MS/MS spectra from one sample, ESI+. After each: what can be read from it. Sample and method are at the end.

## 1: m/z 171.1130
52.978	1
53.038	1
72.045	26	C3H6NO+ (C5H9NO lost)
72.082	4
83.086	8	C6H11+ (C2H4N2O2 lost)
89.072	36	C3H9N2O+ (C5H6O lost)
100.113	3
111.081	3
114.092	3
125.108	100	C7H13N2+ (CH2O2 lost)
126.092	4	C7H12NO+ (CH3NO lost)
143.118	5	C7H15N2O+ (CO lost)
153.102	2
171.113	75	C8H15N2O2+ precursor
Annotation: The ion is C8H15N2O2+. Class: Carboxylic acids and derivatives. Elutes at 372 s. Energy setting: 35.

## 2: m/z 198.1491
80.108	2
95.031	2
98.097	9	C6H12N+
99.082	3
100.077	9	C5H10NO+ (C6H10O lost)
101.061	9	C5H9O2+ (C6H11N lost)
121.102	13	C9H13+ (C2H7NO2 lost)
122.097	20	C8H12N+ (C3H8O2 lost)
123.081	100	C8H11O+ (C3H9NO lost)
141.092	8	C8H13O2+ (C3H7N lost)
180.139	8	C11H18NO+ (H2O lost)
181.123	12	C11H17O2+ (NH3 lost)
198.149	27	C11H20NO2+ precursor
Annotation: The ion is C11H20NO2+. Elutes at 418 s. Energy setting: 35.

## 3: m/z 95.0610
54.035	5	C3H4N+ (C2H3N lost)
68.051	19	C4H6N+ (HCN lost)
69.074	4
95.061	100	C5H7N2+ precursor
Annotation: Likely formula C5H6N2 ([M+H]+, ion C5H7N2+). Elutes at 440 s. Energy setting: 35.
Structure candidates for C5H6N2 [M+H]+, most likely first: 41% 2-methylpyrazine, Cc1cnccn1; 11% 1-Vinylimidazole, C=Cn1ccnc1; 8% 3-Pyridinamine, Nc1cccnc1; 40% something else

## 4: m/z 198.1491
95.086	3
98.097	8	C6H12N+
100.077	9	C5H10NO+ (C6H10O lost)
101.060	12	C5H9O2+ (C6H11N lost)
121.102	15	C9H13+ (C2H7NO2 lost)
122.097	19	C8H12N+ (C3H8O2 lost)
123.081	100	C8H11O+ (C3H9NO lost)
140.108	4
141.092	9	C8H13O2+ (C3H7N lost)
143.134	2
152.109	2
180.140	9	C11H18NO+ (H2O lost)
181.122	15	C11H17O2+ (NH3 lost)
198.149	27	C11H20NO2+ precursor
Annotation: The ion is C11H20NO2+. Elutes at 396 s. Energy setting: 35.

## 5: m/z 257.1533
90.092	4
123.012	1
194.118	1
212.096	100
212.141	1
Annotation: Unassigned. Elutes at 447 s. Energy setting: 35.

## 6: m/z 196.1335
58.066	10	C3H8N+
67.055	6	C5H7+
95.081	5
95.087	22	C7H11+
97.066	10	C6H9O+ (C5H9NO lost)
109.102	94	C8H13+ (C3H5NO2 lost)
111.081	100	C7H11O+ (C4H7NO lost)
122.097	36	C8H12N+ (C3H6O2 lost)
123.081	37	C8H11O+ (C3H7NO lost)
136.113	22	C9H14N+ (C2H4O2 lost)
137.097	33	C9H13O+ (C2H5NO lost)
139.076	13	C8H11O2+ (C3H7N lost)
153.005	5
178.123	15	C11H16NO+ (H2O lost)
196.134	35	C11H18NO2+ precursor
Annotation: The ion is C11H18NO2+. Elutes at 379 s. Energy setting: 35.

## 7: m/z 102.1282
58.066	2	C3H8N+ (C3H8 lost)
60.082	27	C3H10N+ (C3H6 lost)
74.097	6	C4H12N+ (C2H4 lost)
102.128	100	C6H16N+ precursor
Annotation: The ion is C6H16N+. Class: Organonitrogen compounds. Elutes at 367 s. Energy setting: 35.

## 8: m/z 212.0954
58.066	1	C3H8N+
59.050	1
72.082	7	C4H10N+
90.092	18	C4H12NO+
123.012	13	C3H7O3S+ (C4H11NO lost)
168.069	5	C5H14NO3S+ (C2H4O lost)
212.096	100	C7H18NO4S+ precursor
Annotation: The ion is C7H18NO4S+. Class: Organic sulfonic acids and derivatives. Elutes at 442 s. Energy setting: 35.

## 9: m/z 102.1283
58.066	7	C3H8N+ (C3H8 lost)
60.082	11	C3H10N+ (C3H6 lost)
74.097	14	C4H12N+ (C2H4 lost)
78.992	4
102.128	100	C6H16N+ precursor
Annotation: The ion is C6H16N+. Class: Organonitrogen compounds. Elutes at 432 s. Energy setting: 35.

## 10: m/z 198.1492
95.087	2
98.091	2
98.097	8	C6H12N+
99.081	4
100.071	2
100.076	12	C5H10NO+ (C6H10O lost)
101.060	9	C5H9O2+ (C6H11N lost)
121.102	13	C9H13+ (C2H7NO2 lost)
122.097	16	C8H12N+ (C3H8O2 lost)
123.081	100	C8H11O+ (C3H9NO lost)
140.107	3
141.092	9	C8H13O2+ (C3H7N lost)
180.140	8	C11H18NO+ (H2O lost)
181.123	11	C11H17O2+ (NH3 lost)
194.097	2
198.149	22	C11H20NO2+ precursor
Annotation: The ion is C11H20NO2+. Elutes at 440 s. Energy setting: 35.

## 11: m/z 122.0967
79.055	1	C6H7+ (C2H5N lost)
81.071	1	C6H9+ (C2H3N lost)
107.073	1
122.097	100	C8H12N+ precursor
Annotation: The ion is C8H12N+. Elutes at 386 s. Energy setting: 35.

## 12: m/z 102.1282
53.003	3
58.066	4	C3H8N+ (C3H8 lost)
60.082	27	C3H10N+ (C3H6 lost)
74.097	5	C4H12N+ (C2H4 lost)
102.128	100	C6H16N+ precursor
Annotation: The ion is C6H16N+. Class: Organonitrogen compounds. Elutes at 389 s. Energy setting: 35.

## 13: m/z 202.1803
50.995	5
62.061	13	C2H8NO+
102.092	77	C5H12NO+
123.118	9	C9H15+ (C2H9NO2 lost)
132.891	6
202.180	100	C11H24NO2+ precursor
Annotation: The ion is C11H24NO2+. Elutes at 362 s. Energy setting: 35.
Structure candidates for C11H23NO2 [M+H]+, most likely first: 22% 4-Hydroxy-1-(2-hydroxyethyl)-2,2,6,6-tetramethylpiperidine, CC1(C)CC(O)CC(C)(C)N1CCO; 78% something else

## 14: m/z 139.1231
56.966	4
64.909	3
96.082	4	C6H10N+ (C2H5N lost)
97.077	6	C5H9N2+ (C3H6 lost)
98.097	10	C6H12N+ (C2H3N lost)
111.092	13	C6H11N2+ (C2H4 lost)
125.903	3
139.123	100	C8H15N2+ precursor
Annotation: The ion is C8H15N2+. Elutes at 358 s. Energy setting: 35.

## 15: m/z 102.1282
52.970	2
58.066	3	C3H8N+ (C3H8 lost)
60.082	27	C3H10N+ (C3H6 lost)
74.061	3
74.097	8	C4H12N+ (C2H4 lost)
102.128	100	C6H16N+ precursor
Annotation: The ion is C6H16N+. Class: Organonitrogen compounds. Elutes at 410 s. Energy setting: 35.

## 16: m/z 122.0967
79.055	1	C6H7+ (C2H5N lost)
81.071	1	C6H9+ (C2H3N lost)
104.071	1
107.073	1
122.097	100	C8H12N+ precursor
Annotation: The ion is C8H12N+. Elutes at 408 s. Energy setting: 35.

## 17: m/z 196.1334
58.066	11	C3H8N+
95.087	19	C7H11+
97.066	9	C6H9O+ (C5H9NO lost)
108.081	6	C7H10N+ (C4H8O2 lost)
109.102	80	C8H13+ (C3H5NO2 lost)
111.081	100	C7H11O+ (C4H7NO lost)
122.097	35	C8H12N+ (C3H6O2 lost)
123.081	40	C8H11O+ (C3H7NO lost)
136.113	20	C9H14N+ (C2H4O2 lost)
137.096	41	C9H13O+ (C2H5NO lost)
138.092	10	C8H12NO+ (C3H6O lost)
139.076	8	C8H11O2+ (C3H7N lost)
154.123	9	C9H16NO+ (C2H2O lost)
178.123	15	C11H16NO+ (H2O lost)
196.133	33	C11H18NO2+ precursor
Annotation: The ion is C11H18NO2+. Elutes at 425 s. Energy setting: 35.

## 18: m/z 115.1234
51.060	4
54.896	4
55.055	13	C4H7+ (C2H8N2 lost)
57.077	4
72.082	100	C4H10N+ (C2H5N lost)
115.124	7	C6H15N2+ precursor
Annotation: The ion is C6H15N2+. Elutes at 423 s. Energy setting: 35.
Structure candidates for C6H14N2 [M+H]+, most likely first: 8% 1-ethylpiperazine, CCN1CCNCC1; 4% 1,2-diethyl-3-methyldiaziridine, CCN1C(C)N1CC; 88% something else

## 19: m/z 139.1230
56.966	6
62.973	3
97.077	4	C5H9N2+ (C3H6 lost)
98.097	11	C6H12N+ (C2H3N lost)
111.092	8	C6H11N2+ (C2H4 lost)
139.123	100	C8H15N2+ precursor
Annotation: The ion is C8H15N2+. Elutes at 415 s. Energy setting: 35.

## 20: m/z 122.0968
79.055	1	C6H7+ (C2H5N lost)
81.071	1	C6H9+ (C2H3N lost)
107.074	1
122.097	100	C8H12N+ precursor
Annotation: The ion is C8H12N+. Class: Pyridines and derivatives. Elutes at 430 s. Energy setting: 35.

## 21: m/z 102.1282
57.071	3	C4H9+ (C2H7N lost)
58.066	6	C3H8N+ (C3H8 lost)
60.082	20	C3H10N+ (C3H6 lost)
74.061	3
74.094	3
74.098	13	C4H12N+ (C2H4 lost)
102.128	100	C6H16N+ precursor
Annotation: The ion is C6H16N+. Class: Organonitrogen compounds. Elutes at 454 s. Energy setting: 35.

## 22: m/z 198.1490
64.968	2
81.071	2
98.097	9	C6H12N+
99.081	2
100.076	14	C5H10NO+ (C6H10O lost)
101.060	11	C5H9O2+ (C6H11N lost)
109.103	3
121.102	15	C9H13+ (C2H7NO2 lost)
121.972	2
122.097	16	C8H12N+ (C3H8O2 lost)
123.081	100	C8H11O+ (C3H9NO lost)
140.108	3
141.092	6	C8H13O2+ (C3H7N lost)
142.900	2
180.140	9	C11H18NO+ (H2O lost)
181.123	16	C11H17O2+ (NH3 lost)
192.843	2
198.149	29	C11H20NO2+ precursor
Annotation: The ion is C11H20NO2+. Elutes at 374 s. Energy setting: 35.

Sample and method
Organism or sample type: Mus musculus
Instrument: Thermo Q Exactive Orbitrap
Sample: treatment: IL-2 and IL-15 stimulation; material: primary NK cells from spleen
Title: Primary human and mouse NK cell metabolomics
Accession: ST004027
